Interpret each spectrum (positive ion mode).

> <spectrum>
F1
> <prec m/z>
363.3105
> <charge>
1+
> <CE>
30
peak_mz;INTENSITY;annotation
89.0604;1000;
133.0862;476;
57.0706;438;C4H9+
92.0793;325;
104.9926;271;
85.1019;204;C6H13+
132.1386;190;
357.2797;175;
87.0449;167;C4H7O2+
278.3073;156;
Interpretation: Ion formula C20H43O5+; adduct and structure open. Class: Organooxygen compounds. Estimated probability 0.95. Retention time: 6.2 min.
Candidates for C20H42O5 [M+H]+, with the chance of each: 3,6,9,12-Tetraoxatetracosan-1-ol, CCCCCCCCCCCCOCCOCCOCCOCCO: 0.29; other: 0.71

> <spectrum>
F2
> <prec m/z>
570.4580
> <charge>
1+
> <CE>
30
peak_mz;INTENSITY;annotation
89.0603;1000;C4H9O2+
133.0861;619;C6H13O3+
177.1119;172;
92.0763;64;
90.0320;49;
90.0736;45;
Interpretation: Ion C29H64NO9+, likely [M+NH4]+ of C29H60O9; structure open. Class: Organooxygen compounds. Estimated probability 0.94. Retention time: 6.3 min.
Candidates for C29H60O9 [M+NH4]+, with the chance of each: CCCCCCCCCCCC(C)OCCOCCOCCOCCOCCOCCOCCOCCO: 0.26; CCCCCCCCCCCCCOCCOCCOCCOCCOCCOCCOCCOCCO: 0.14; CCCCCCCCCCC(CC)OCCOCCOCCOCCOCCOCCOCCOCCO (in silico): 0.04; CCCCCCC(CCCCCC)OCCOCCOCCOCCOCCOCCOCCOCCO (in silico): 0.03; other: 0.53

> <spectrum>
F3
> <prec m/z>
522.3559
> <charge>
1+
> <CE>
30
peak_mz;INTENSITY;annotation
184.0734;1000;C5H15NO4P+
104.1075;814;C5H14NO+
86.0971;135;C5H12N+
59.0613;132;
522.3544;82;C26H53NO7P+ precursor
105.1107;80;
185.0767;74;
125.0002;68;C2H6O4P+
60.0816;53;C3H10N+
92.0787;50;
Interpretation: Level 3: LPC 18:1 | C26H52NO7P | [M+H]+. Retention time: 6.4 min.

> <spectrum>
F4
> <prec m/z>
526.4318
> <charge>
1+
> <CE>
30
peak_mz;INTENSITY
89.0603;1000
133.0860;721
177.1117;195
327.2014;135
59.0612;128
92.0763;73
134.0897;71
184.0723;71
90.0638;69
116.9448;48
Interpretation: Ion C27H60NO8+, likely [M+NH4]+ of C27H56O8; structure open. Estimated probability 0.96. Retention time: 6.4 min.
Candidates for C27H56O8 [M+NH4]+, with the chance of each: CCCCCCCCCCCCCOCCOCCOCCOCCOCCOCCOCCO: 0.19; CCCCCCCCCCCC(C)OCCOCCOCCOCCOCCOCCOCCO (in silico): 0.10; other: 0.71

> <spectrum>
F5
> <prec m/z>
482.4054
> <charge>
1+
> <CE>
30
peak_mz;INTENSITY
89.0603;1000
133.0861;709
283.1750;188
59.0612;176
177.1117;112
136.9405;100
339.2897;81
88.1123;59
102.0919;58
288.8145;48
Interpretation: Ion C25H56NO7+, likely [M+NH4]+ of C25H52O7; structure open. Class: Organooxygen compounds. Estimated probability 0.91. Retention time: 6.5 min.
Candidates for C25H52O7 [M+NH4]+, with the chance of each: CCCCCCCCCCCCCOCCOCCOCCOCCOCCOCCO: 0.28; CCCCCCCCCCCC(C)OCCOCCOCCOCCOCCOCCO (in silico): 0.06; other: 0.66

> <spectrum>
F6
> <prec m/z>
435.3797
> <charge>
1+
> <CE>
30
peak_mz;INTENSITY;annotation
89.0603;1000;
59.0613;820;C2H7N2+
133.0860;633;
239.1481;401;
177.1126;131;
85.1018;94;C6H13+
110.9703;83;
377.9159;79;
110.8868;75;
63.8902;69;
Interpretation: Ion formula C23H51N2O5+; adduct and structure open. This ion alone may not settle the call. Estimated probability 0.94. Retention time: 6.6 min.

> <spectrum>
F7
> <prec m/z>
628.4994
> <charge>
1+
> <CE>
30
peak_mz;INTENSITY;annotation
89.0603;1000;C4H9O2+
133.0862;465;C6H13O3+
71.0864;238;C5H11+
57.0708;163;C4H9+
177.1116;125;
85.1018;110;C6H13+
73.0654;76;C4H9O+
136.9406;68;
87.0450;59;C4H7O2+
109.0676;45;
Interpretation: Ion C32H70NO10+, likely [M+NH4]+ of C32H66O10; structure open. Class: Organooxygen compounds. Estimated probability 0.95. Retention time: 6.8 min.
Candidates for C32H66O10 [M+NH4]+, with the chance of each: CCCCCCCCCCCCCCOCCOCCOCCOCCOCCOCCOCCOCCOCCO: 0.50; other: 0.50

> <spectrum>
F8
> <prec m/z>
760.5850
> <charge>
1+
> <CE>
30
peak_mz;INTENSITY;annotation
184.0732;1000;C5H15NO4P+
86.0972;111;C5H12N+
185.0752;94;
92.0742;69;
130.9561;66;
289.0596;66;
515.2883;65;
92.0794;62;
68.9136;61;
Interpretation: Fragments are those of a phosphatidylcholine. Mass fits PC 34:1, C42H82NO8P, as [M+H]+. Sum composition; the individual chains are not resolved. Retention time: 7.1 min.

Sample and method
Source: Homo sapiens
Mass spectrometer: Thermo Q Exactive Orbitrap
Genotype: IFITM3 overexpression
Material: cultured cells
Strain: K562
This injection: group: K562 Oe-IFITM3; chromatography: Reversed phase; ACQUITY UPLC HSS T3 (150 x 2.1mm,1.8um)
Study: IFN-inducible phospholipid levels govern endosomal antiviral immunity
